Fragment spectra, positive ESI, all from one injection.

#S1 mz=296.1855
pk 76.0399 5.6 (C2H6NO2+)
pk 81.0704 4.2 (C6H9+)
pk 91.0545 2.7
pk 93.0705 3.6
pk 95.0860 5.2 (C7H11+)
pk 97.0652 4.0 (C6H9O+)
pk 105.0700 2.8
pk 107.0494 2.6
pk 107.0859 2.7
pk 109.0658 2.2
pk 109.1012 2.5
pk 119.0858 5.0 (C9H11+)
pk 123.0807 18.0 (C8H11O+)
pk 133.0647 2.3
pk 133.1012 3.7
pk 145.1012 2.3
pk 147.0803 5.1 (C10H11O+)
pk 161.1325 2.5
pk 163.1120 2.6
pk 175.1481 14.3 (C13H19+)
pk 185.1324 7.2 (C14H17+)
pk 193.1585 3.3
pk 203.1435 5.4 (C14H19O+ (loss of C2H7NO3))
pk 215.1429 2.5
pk 221.1536 100.0 (C14H21O2+ (loss of C2H5NO2))
pk 233.1532 2.2
pk 239.1645 5.9 (C14H23O3+ (loss of C2H3NO))
pk 243.1382 2.2
pk 250.1797 7.8 (C15H24NO2+ (loss of CH2O2))
pk 261.1116 2.5
pk 261.1482 4.9 (C16H21O3+ (loss of H2O + NH3))
pk 278.1433 2.2
pk 278.1746 8.6 (C16H24NO3+ (loss of H2O))
pk 279.1226 2.5
pk 279.1583 5.2
pk 296.1847 17.9 (C16H26NO4+ precursor)
Identity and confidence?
Ion formula C16H26NO4+; adduct and structure open. tR 6.5 min.

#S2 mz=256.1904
pk 76.0400 10.6
pk 81.0704 5.0 (C6H9+)
pk 83.0857 2.3
pk 93.0702 3.1
pk 95.0860 4.2 (C7H11+)
pk 105.0702 2.4
pk 107.0858 3.7
pk 109.0652 3.7
pk 109.1014 4.5 (C8H13+)
pk 121.1013 4.9 (C9H13+)
pk 123.1170 2.3
pk 133.1011 5.4 (C10H13+)
pk 135.1170 2.6
pk 137.0961 3.9
pk 147.1164 2.2
pk 151.1120 3.0
pk 161.0961 20.2 (C11H13O+ (loss of C3H13NO2))
pk 163.0752 13.5
pk 163.1479 4.4 (C12H19+ (loss of C2H7NO3))
pk 175.1123 3.6
pk 179.1066 100.0 (C11H15O2+ (loss of C3H11NO))
pk 181.0859 22.4
pk 193.1228 3.5
pk 197.1737 3.7
pk 203.1063 10.2
pk 221.1171 24.0
pk 232.9285 2.5
pk 239.1279 16.8
pk 256.1907 3.1 (C14H26NO3+ precursor)
Annotation?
Likely formula C14H22O3 ([M+NH4]+, ion C14H26NO3+). tR 6.6 min.

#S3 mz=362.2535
pk 76.0399 89.5 (C2H6NO2+)
pk 79.0549 17.2 (C6H7+)
pk 81.0704 56.3 (C6H9+)
pk 91.0549 18.7 (C7H7+)
pk 93.0704 40.3 (C7H9+)
pk 95.0860 52.5 (C7H11+)
pk 97.0655 20.7 (C6H9O+)
pk 97.1016 15.1 (C7H13+)
pk 107.0857 31.0 (C8H11+)
pk 109.1015 52.0 (C8H13+)
pk 111.0808 15.1 (C7H11O+)
pk 113.0967 19.2 (C7H13O+)
pk 119.0862 17.0 (C9H11+)
pk 121.1016 49.2 (C9H13+)
pk 123.0809 19.1 (C8H11O+)
pk 125.0964 22.1 (C8H13O+)
pk 131.0860 16.3 (C10H11+)
pk 133.1013 19.3 (C10H13+)
pk 135.1169 34.8 (C10H15+)
pk 137.0960 15.9 (C9H13O+)
pk 139.1118 28.0 (C9H15O+)
pk 149.0966 14.5 (C10H13O+)
pk 149.1327 24.4 (C11H17+)
pk 151.1119 14.4 (C10H15O+)
pk 155.1071 20.8 (C9H15O2+)
pk 159.1173 14.4 (C12H15+)
pk 215.1801 21.1 (C16H23+)
pk 230.1387 28.7 (C11H20NO4+)
pk 233.1895 36.0 (C16H25O+)
pk 251.2005 100.0 (C16H27O2+)
pk 280.2272 26.8 (C17H30NO2+ (loss of CH6O4))
pk 308.2224 16.1 (C18H30NO3+ (loss of 3 H2O))
pk 326.2332 40.9 (C18H32NO4+ (loss of 2 H2O))
pk 327.1579 25.5
pk 344.1886 29.1
pk 345.1707 28.7
Which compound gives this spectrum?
Likely formula C18H35NO6 ([M+H]+, ion C18H36NO6+). Likely class: Carboxylic acids and derivatives. tR 6.5 min.
Possible structures for C18H35NO6 [M+H]+ (probability): O=C(O)CNC(=O)CCCCCCCC(O)C(O)CCCCCCO (in silico), p=16%; none of these, p=84%

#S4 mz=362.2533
pk 76.0399 100.0 (C2H6NO2+)
pk 79.0548 15.0 (C6H7+)
pk 81.0704 39.4 (C6H9+)
pk 83.0860 9.4 (C6H11+)
pk 85.1017 16.0 (C6H13+)
pk 93.0704 23.3 (C7H9+)
pk 95.0860 33.8 (C7H11+)
pk 99.0808 12.4 (C6H11O+)
pk 107.0859 17.3 (C8H11+)
pk 109.1015 47.4 (C8H13+)
pk 111.0807 9.0 (C7H11O+)
pk 113.0964 16.4 (C7H13O+)
pk 119.0857 10.7 (C9H11+)
pk 121.1013 29.8 (C9H13+)
pk 123.1170 14.0 (C9H15+)
pk 125.0963 14.4 (C8H13O+)
pk 127.1118 11.3 (C8H15O+)
pk 133.1011 13.9 (C10H13+)
pk 135.1169 22.9 (C10H15+)
pk 139.1118 19.0 (C9H15O+)
pk 149.0959 8.8 (C10H13O+)
pk 149.1325 12.6 (C11H17+)
pk 155.1066 26.0 (C9H15O2+)
pk 173.1174 12.8 (C9H17O3+)
pk 187.1329 11.8 (C10H19O3+)
pk 205.1950 13.0 (C15H25+)
pk 215.1792 19.5 (C16H23+)
pk 223.2053 13.0 (C15H27O+)
pk 230.1385 32.5 (C11H20NO4+)
pk 233.1898 30.0 (C16H25O+)
pk 244.1549 13.8 (C12H22NO4+)
pk 251.2004 90.1 (C16H27O2+)
pk 269.2111 10.3 (C16H29O3+ (loss of C2H7NO3))
pk 280.2267 16.0 (C17H30NO2+ (loss of CH6O4))
pk 308.2220 16.7 (C18H30NO3+ (loss of 3 H2O))
pk 326.2323 36.9 (C18H32NO4+ (loss of 2 H2O))
Annotation?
Likely formula C18H35NO6 ([M+H]+, ion C18H36NO6+). Likely class: Carboxylic acids and derivatives. tR 6.7 min.
Possible structures for C18H35NO6 [M+H]+ (probability): O=C(O)CNC(=O)CCCCCCCC(O)C(O)CCCCCCO (in silico), p=16%; none of these, p=84%

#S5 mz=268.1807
pk 94.0656 1.7 (C6H8N+)
pk 120.0810 1.5 (C8H10N+)
pk 122.0966 19.3 (C8H12N+)
pk 130.0652 23.0 (C9H8N+)
pk 147.0916 5.2 (C9H11N2+)
pk 158.0965 0.6
pk 205.1227 0.5
pk 233.1171 0.8
pk 251.1280 0.8
pk 251.1543 2.9 (C17H19N2+ (loss of NH3))
pk 268.1807 100.0 (C17H22N3+ precursor)
What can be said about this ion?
Likely formula C17H21N3 ([M+H]+, ion C17H22N3+). Likely class: Benzene and substituted derivatives. tR 6.5 min.

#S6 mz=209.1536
pk 81.0704 20.5 (C6H9+)
pk 84.9603 7.9
pk 85.0653 21.0 (C5H9O+)
pk 91.0546 12.7 (C7H7+)
pk 93.0703 40.3 (C7H9+)
pk 95.0495 9.6 (C6H7O+)
pk 95.0860 31.5 (C7H11+)
pk 99.0445 16.8 (C5H7O2+)
pk 105.0702 46.7 (C8H9+)
pk 107.0859 46.0 (C8H11+)
pk 109.0651 17.4 (C7H9O+)
pk 109.1015 31.2 (C8H13+)
pk 111.0808 13.8 (C7H11O+ (loss of C6H10O))
pk 119.0857 100.0 (C9H11+ (loss of C4H10O2))
pk 121.1014 42.0 (C9H13+ (loss of C4H8O2))
pk 123.0807 31.5 (C8H11O+ (loss of C5H10O))
pk 123.1170 17.8 (C9H15+ (loss of C4H6O2))
pk 125.0964 17.2 (C8H13O+ (loss of C5H8O))
pk 131.0856 55.1 (C10H11+ (loss of C3H10O2))
pk 133.1012 83.2 (C10H13+ (loss of C3H8O2))
pk 135.0805 17.5 (C9H11O+ (loss of C4H10O))
pk 135.1167 9.8 (C10H15+ (loss of C3H6O2))
pk 145.1012 16.6 (C11H13+ (loss of C2H8O2))
pk 147.1167 8.8 (C11H15+ (loss of C2H6O2))
pk 149.0962 19.8 (C10H13O+ (loss of C3H8O))
pk 149.1324 42.9 (C11H17+ (loss of C2H4O2))
pk 151.1117 88.6 (C10H15O+ (loss of C3H6O))
pk 153.0908 11.1 (C9H13O2+ (loss of C4H8))
pk 163.1115 19.6 (C11H15O+ (loss of C2H6O))
pk 167.1069 10.9 (C10H15O2+ (loss of C3H6))
pk 167.1428 14.4 (C11H19O+ (loss of C2H2O))
pk 173.1325 49.1 (C13H17+ (loss of 2 H2O))
pk 191.0703 30.3
pk 191.1066 12.8
pk 191.1429 28.3 (C13H19O+ (loss of H2O))
pk 209.1531 25.0 (C13H21O2+ precursor)
Best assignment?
Ion formula C13H21O2+; adduct and structure open. tR 6.4 min.

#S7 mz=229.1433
pk 81.0704 9.3 (C6H9+)
pk 83.0861 5.0 (C6H11+)
pk 85.0652 3.0
pk 91.0547 4.6 (C7H7+)
pk 93.0703 3.7
pk 95.0860 6.6 (C7H11+)
pk 103.0393 4.5 (C4H7O3+)
pk 107.0859 2.1
pk 109.1014 100.0 (C8H13+)
pk 111.0807 4.6 (C7H11O+)
pk 119.0857 9.1 (C9H11+)
pk 137.0961 6.0 (C9H13O+ (loss of C3H8O3))
pk 155.1066 16.8 (C9H15O2+ (loss of C3H6O2))
pk 173.1172 22.4 (C9H17O3+ (loss of C3H4O))
pk 229.1433 39.8 (C12H21O4+ precursor)
Best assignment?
Likely formula C12H20O4 ([M+H]+, ion C12H21O4+). tR 6.6 min.

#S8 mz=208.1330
pk 84.9602 14.7
pk 100.0761 10.9 (C5H10NO+)
pk 102.9706 3.2
pk 107.0495 2.0
pk 125.9864 2.2
pk 135.0441 94.2 (C8H7O2+ (loss of C4H11N))
pk 143.9968 4.2
pk 208.1331 100.0 (C12H18NO2+ precursor)
What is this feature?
Ion formula C12H18NO2+; adduct and structure open. Likely class: Benzene and substituted derivatives. tR 6.6 min.

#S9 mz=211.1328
pk 79.0548 4.8 (C6H7+)
pk 81.0705 11.4 (C6H9+)
pk 85.0653 26.1 (C5H9O+)
pk 91.0546 5.8 (C7H7+)
pk 93.0704 7.1 (C7H9+)
pk 95.0497 4.1 (C6H7O+)
pk 95.0860 13.0 (C7H11+)
pk 97.0652 4.3 (C6H9O+)
pk 99.0444 7.3
pk 105.0703 8.8 (C8H9+)
pk 107.0859 30.8 (C8H11+)
pk 109.0651 48.5 (C7H9O+)
pk 109.1015 15.4 (C8H13+)
pk 113.0600 46.0
pk 115.0754 2.6
pk 119.0858 27.9 (C9H11+ (loss of C3H8O3))
pk 121.1014 10.6 (C9H13+ (loss of C3H6O3))
pk 123.0806 16.7 (C8H11O+ (loss of C4H8O2))
pk 123.1170 22.8 (C9H15+ (loss of C3H4O3))
pk 125.0961 5.6
pk 133.1012 14.5 (C10H13+ (loss of C2H6O3))
pk 135.0805 100.0 (C9H11O+ (loss of C3H8O2))
pk 135.1167 14.5 (C10H15+ (loss of C2H4O3))
pk 137.0962 4.4 (C9H13O+ (loss of C3H6O2))
pk 137.1323 3.1
pk 147.1168 39.0 (C11H15+ (loss of CH2O2 + H2O))
pk 149.1325 2.6 (C11H17+ (loss of CH2O3))
pk 151.1117 90.6 (C10H15O+ (loss of C2H4O2))
pk 153.0911 3.9
pk 157.1013 8.5
pk 165.0905 2.6 (C10H13O2+ (loss of C2H6O))
pk 165.1274 16.7 (C11H17O+ (loss of CH2O2))
pk 175.1117 34.2 (C12H15O+ (loss of 2 H2O))
pk 175.1480 5.6
pk 193.1223 29.3 (C12H17O2+ (loss of H2O))
pk 211.1330 6.3 (C12H19O3+ precursor)
Best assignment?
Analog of Methyl jasmonate (CCC=CCC1C(=O)CCC1CC(=O)OC); mass difference -14.0157, -CH2. Ion C12H19O3+, neutral C12H18O3. The link is tentative. tR 6.4 min.

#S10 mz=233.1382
pk 83.0497 18.6 (C5H7O+)
pk 87.0810 4.6 (C5H11O+)
pk 101.0601 100.0 (C5H9O2+)
pk 105.0913 3.7
pk 111.0443 83.3 (C6H7O2+)
pk 129.0547 85.4 (C6H9O3+)
pk 133.1015 2.1
pk 147.0651 58.5 (C6H11O4+ (loss of C5H10O))
pk 173.0961 2.1
pk 179.1064 2.2
pk 197.1170 3.2
pk 215.1275 34.3 (C11H19O4+ (loss of H2O))
Best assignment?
Likely formula C11H20O5 ([M+H]+, ion C11H21O5+). Likely class: Hydroxy acids and derivatives. tR 6.4 min.
Possible structures for C11H20O5 [M+H]+ (probability): neopentyl glycol adipate, CC(C)(CO)COC(=O)CCCCC(=O)O, p=32%; 6-(3-hydroxypentoxy)-6-oxohexanoic acid, CCC(O)CCOC(=O)CCCCC(=O)O, p=4%; none of these, p=64%

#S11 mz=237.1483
pk 81.0704 2.9 (C6H9+)
pk 83.0496 2.3 (C5H7O+)
pk 93.0703 4.5 (C7H9+)
pk 95.0495 2.2 (C6H7O+)
pk 97.0653 2.0 (C6H9O+)
pk 99.0444 3.3 (C5H7O2+)
pk 105.0701 2.8 (C8H9+)
pk 107.0858 4.5 (C8H11+)
pk 109.0651 5.0 (C7H9O+)
pk 119.0858 3.7 (C9H11+)
pk 121.0650 5.3 (C8H9O+)
pk 121.1013 3.2 (C9H13+)
pk 123.0805 6.0 (C8H11O+)
pk 131.0854 4.6 (C10H11+)
pk 133.1012 3.7 (C10H13+)
pk 135.0804 5.5 (C9H11O+)
pk 135.1167 3.1 (C10H15+)
pk 137.0596 4.9 (C8H9O2+)
pk 139.0753 3.8 (C8H11O2+ (loss of C6H10O))
pk 144.0934 2.1
pk 145.1010 2.0 (C11H13+ (loss of C3H8O3))
pk 149.0964 2.3 (C10H13O+ (loss of C4H8O2))
pk 149.1324 2.2 (C11H17+ (loss of C3H4O3))
pk 151.0753 2.6 (C9H11O2+ (loss of C5H10O))
pk 153.0909 2.0 (C9H13O2+ (loss of C5H8O))
pk 159.1168 25.5 (C12H15+ (loss of C2H6O3))
pk 161.0961 3.0 (C11H13O+ (loss of C3H8O2))
pk 163.0753 8.1 (C10H11O2+ (loss of C4H10O))
pk 173.1324 4.3 (C13H17+ (loss of CH2O2 + H2O))
pk 177.1272 8.7 (C12H17O+ (loss of C2H4O2))
pk 179.1065 2.5 (C11H15O2+ (loss of C3H6O))
pk 181.0858 13.1 (C10H13O3+ (loss of C4H8))
pk 191.1430 3.1 (C13H19O+ (loss of CH2O2))
pk 201.1271 3.1 (C14H17O+ (loss of 2 H2O))
pk 219.1377 12.2 (C14H19O2+ (loss of H2O))
pk 237.1483 100.0 (C14H21O3+ precursor)
Which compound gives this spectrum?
Likely formula C14H20O3 ([M+H]+, ion C14H21O3+). tR 6.6 min.

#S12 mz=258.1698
pk 85.0654 2.4
pk 88.0398 2.7
pk 93.0703 2.5
pk 111.0807 58.9 (C7H11O+)
pk 113.0600 100.0 (C6H9O2+)
pk 119.0855 2.5
pk 121.1014 6.9 (C9H13+)
pk 135.1164 2.0
pk 142.1591 4.2
pk 144.1017 2.2
pk 159.1173 3.0
pk 177.1274 12.9 (C12H17O+ (loss of CH7NO3))
pk 183.1016 2.0
pk 184.2061 2.4
pk 186.2211 2.1
pk 195.1379 12.4 (C12H19O2+ (loss of CH5NO2))
pk 202.2157 2.7
pk 205.1221 10.7 (C13H17O2+ (loss of 2 H2O + NH3))
pk 223.1328 49.2 (C13H19O3+ (loss of H2O + NH3))
pk 241.1433 44.9 (C13H21O4+ (loss of NH3))
Which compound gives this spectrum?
Ion formula C13H24NO4+; adduct and structure open. Likely class: Lactones. tR 6.4 min.

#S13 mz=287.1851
pk 81.0704 2.3
pk 83.0497 22.8 (C5H7O+)
pk 95.0861 2.0
pk 101.0601 53.1 (C5H9O2+)
pk 111.0443 84.9 (C6H7O2+)
pk 129.0547 75.4 (C6H9O3+)
pk 133.1013 3.2
pk 137.0959 1.8
pk 147.0652 43.8 (C6H11O4+)
pk 151.1117 2.5
pk 161.1326 1.8
pk 179.1064 4.6
pk 183.1015 3.6 (C10H15O3+)
pk 197.1171 5.5 (C11H17O3+ (loss of C4H10O2))
pk 201.1116 3.9 (C10H17O4+ (loss of C5H10O))
pk 215.1275 7.8 (C11H19O4+ (loss of C4H8O))
pk 242.1751 2.4
pk 243.1588 4.6 (C13H23O4+ (loss of C2H4O))
pk 287.1852 100.0 (C15H27O5+ precursor)
Annotation?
Ion formula C15H27O5+; adduct and structure open. tR 6.4 min.

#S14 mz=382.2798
pk 97.0652 26.4 (C6H9O+)
pk 115.0756 100.0 (C6H11O2+)
pk 117.0914 9.7 (C6H13O2+)
pk 119.0862 2.9
pk 121.1013 7.4 (C9H13+)
pk 123.0812 3.0
pk 133.1019 3.4
pk 157.1020 3.3
pk 159.1172 5.8 (C12H15+)
pk 171.1176 3.0
pk 201.1276 4.3 (C14H17O+)
pk 221.1530 5.4
pk 227.1452 3.3
pk 229.1220 4.3
pk 241.1231 3.4
pk 241.1602 3.0
pk 245.1539 4.5
pk 247.1341 3.6
pk 255.1378 3.7
pk 257.1551 3.6
pk 259.1710 3.0
pk 273.1505 3.6
pk 283.1350 3.0
pk 283.1711 6.6
pk 287.1661 4.2
pk 301.1453 8.8
pk 301.1815 7.7
pk 305.1771 3.1
pk 311.1664 3.8
pk 319.1565 9.9
pk 329.1395 7.7
pk 329.1768 13.3
pk 347.1498 15.3
pk 347.1881 36.3
pk 365.1614 11.7
pk 365.1993 8.0
What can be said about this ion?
Likely formula C18H36O7 ([M+NH4]+, ion C18H40NO7+). tR 6.5 min.

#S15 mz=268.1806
pk 94.0656 1.6 (C6H8N+)
pk 105.0701 0.5
pk 120.0812 1.5 (C8H10N+)
pk 121.1012 0.5
pk 122.0966 18.6 (C8H12N+)
pk 130.0652 20.0 (C9H8N+)
pk 132.0682 0.6
pk 145.1014 0.6
pk 147.0916 6.9 (C9H11N2+)
pk 173.0961 1.3
pk 187.1117 1.1
pk 205.1221 0.7
pk 215.1070 1.7
pk 233.1174 1.4
pk 250.1509 0.8
pk 251.1277 1.7
pk 251.1544 2.7 (C17H19N2+ (loss of NH3))
pk 268.1808 100.0 (C17H22N3+ precursor)
Best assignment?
Likely formula C17H21N3 ([M+H]+, ion C17H22N3+). Likely class: Benzene and substituted derivatives. tR 6.6 min.

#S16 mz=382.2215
pk 81.0704 2.7
pk 97.0653 25.0 (C6H9O+)
pk 115.0756 100.0 (C6H11O2+)
pk 117.0912 11.1 (C6H13O2+)
pk 121.1015 4.1 (C9H13+)
pk 133.1013 2.9
pk 145.1010 3.2
pk 159.1167 4.4 (C12H15+)
pk 161.0964 2.9
pk 171.1171 2.6
pk 173.0966 2.7
pk 173.1172 3.0
pk 175.1333 4.4 (C9H19O3+)
pk 221.1528 3.4
pk 229.1221 3.3
pk 241.1225 3.1
pk 245.1535 4.2 (C16H21O2+)
pk 247.1341 2.6
pk 255.1378 3.4
pk 273.1497 4.4 (C17H21O3+)
pk 283.1339 3.3
pk 283.1696 3.8
pk 287.1290 3.1
pk 287.1653 3.4
pk 301.1444 8.4 (C18H21O4+ (loss of C2H11NO2))
pk 301.1807 6.7 (C19H25O3+ (loss of CH7NO3))
pk 307.1876 3.1
pk 319.1549 8.3 (C18H23O5+ (loss of C2H9NO))
pk 319.1918 4.0
pk 329.1389 6.5
pk 329.1761 7.6 (C20H25O4+ (loss of 2 H2O + NH3))
pk 347.1490 12.2
pk 347.1870 23.3
pk 365.1609 12.0
pk 365.2001 5.3
pk 382.2223 46.1 (C20H32NO6+ precursor)
What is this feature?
Likely formula C20H28O6 ([M+NH4]+, ion C20H32NO6+). tR 6.5 min.

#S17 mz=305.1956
pk 83.0496 15.5 (C5H7O+)
pk 87.0809 2.4
pk 101.0600 83.2 (C5H9O2+)
pk 105.0912 4.1 (C5H13O2+)
pk 111.0442 96.0 (C6H7O2+)
pk 129.0546 100.0 (C6H9O3+)
pk 147.0650 81.7 (C6H11O4+)
pk 179.1064 3.5
pk 197.1170 5.9
pk 201.1118 7.1 (C10H17O4+)
pk 215.1275 88.9 (C11H19O4+ (loss of C4H10O2))
pk 233.1380 3.5
pk 287.1849 23.2 (C15H27O5+ (loss of H2O))
Best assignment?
Likely formula C15H28O6 ([M+H]+, ion C15H29O6+). Likely class: Fatty Acyls. tR 6.4 min.
Possible structures for C15H28O6 [M+H]+ (probability): CC(C)(CO)COC(=O)CCCCC(=O)OCCCCO (in silico), p=9%; O=C(CCCCC(=O)OCCCCCO)OCCCCO (in silico), p=6%; none of these, p=85%

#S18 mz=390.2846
pk 76.0399 89.1 (C2H6NO2+)
pk 79.0548 11.8 (C6H7+)
pk 81.0704 67.8 (C6H9+)
pk 83.0861 11.8 (C6H11+)
pk 91.0547 5.6 (C7H7+)
pk 93.0704 20.5 (C7H9+)
pk 95.0860 84.7 (C7H11+)
pk 97.0652 6.1 (C6H9O+)
pk 97.1016 7.4 (C7H13+)
pk 105.0702 8.3 (C8H9+)
pk 107.0858 21.4 (C8H11+)
pk 109.1015 61.7 (C8H13+)
pk 119.0857 11.7 (C9H11+)
pk 121.1014 23.0 (C9H13+)
pk 123.1169 22.4 (C9H15+)
pk 131.0854 7.9 (C10H11+)
pk 133.1013 11.5 (C10H13+)
pk 135.1168 20.8 (C10H15+)
pk 137.1325 8.4 (C10H17+)
pk 145.1012 9.7 (C11H13+)
pk 147.1168 12.2 (C11H15+)
pk 149.1325 14.7 (C11H17+)
pk 159.1168 10.5 (C12H15+)
pk 161.1324 12.8 (C12H17+)
pk 163.1480 5.7 (C12H19+)
pk 165.1275 5.4 (C11H17O+)
pk 173.1324 10.2 (C13H17+)
pk 175.1484 5.3 (C13H19+)
pk 187.1488 5.3 (C14H19+)
pk 243.2106 15.4 (C18H27+)
pk 261.2212 57.2 (C18H29O+)
pk 279.2316 100.0 (C18H31O2+)
pk 297.2420 7.5 (C18H33O3+ (loss of C2H7NO3))
pk 308.2582 31.4 (C19H34NO2+ (loss of CH6O4))
pk 336.2532 38.4 (C20H34NO3+ (loss of 3 H2O))
pk 354.2635 57.0 (C20H36NO4+ (loss of 2 H2O))
What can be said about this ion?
Likely formula C20H39NO6 ([M+H]+, ion C20H40NO6+). Likely class: Carboxylic acids and derivatives. tR 6.6 min.
Possible structures for C20H39NO6 [M+H]+ (probability): O=C(O)CNC(=O)CCCCCCCC(O)C(O)CCCCCCCCO (in silico), p=12%; none of these, p=88%

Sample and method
Source given for the study: environmental samples
MS platform: Q Exactive
Material: seawater dissolved organic matter
Setting: nearshore
Extract: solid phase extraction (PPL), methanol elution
Depth (m): 10
Method: C18 reverse phase, Q Exactive
Data set: DOM samples from Aruba 2019
